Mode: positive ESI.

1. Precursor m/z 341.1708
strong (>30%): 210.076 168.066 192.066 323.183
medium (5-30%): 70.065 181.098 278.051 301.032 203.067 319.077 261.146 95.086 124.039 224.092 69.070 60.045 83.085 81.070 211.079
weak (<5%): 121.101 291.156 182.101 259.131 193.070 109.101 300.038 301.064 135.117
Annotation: Fragments: 210.076 C10H12NO4+, 192.066 C10H10NO3+, 168.066 C8H10NO3+, 70.065 C4H8N+. Composition C16H25N2O6+; not identified further. Estimated probability 0.93. RT 1.9 min.

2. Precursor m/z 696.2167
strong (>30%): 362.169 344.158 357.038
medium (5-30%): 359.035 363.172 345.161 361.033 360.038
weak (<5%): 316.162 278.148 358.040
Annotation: Unassigned. RT 1.8 min.

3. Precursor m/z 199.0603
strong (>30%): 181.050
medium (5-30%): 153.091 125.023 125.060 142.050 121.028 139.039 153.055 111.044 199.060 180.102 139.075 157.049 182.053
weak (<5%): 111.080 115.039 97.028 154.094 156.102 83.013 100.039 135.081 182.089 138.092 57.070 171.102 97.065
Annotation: Peaks explained: 181.050 C9H9O4+, 153.055 C8H9O3+, 139.039 C7H7O3+, 125.060 C7H9O2+, 125.023 C6H5O3+, 121.028 C7H5O2+. Composition C9H11O5+; not identified further. Estimated probability 1.00. RT 1.9 min.

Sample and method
Organism: Alternaria
MS platform: Q Exactive
Material: fungal culture extract
Time: 3 weeks
Method: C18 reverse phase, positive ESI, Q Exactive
Extract: ethyl acetate
Data set: Chemical and Genetic Fungal Diversity
MassIVE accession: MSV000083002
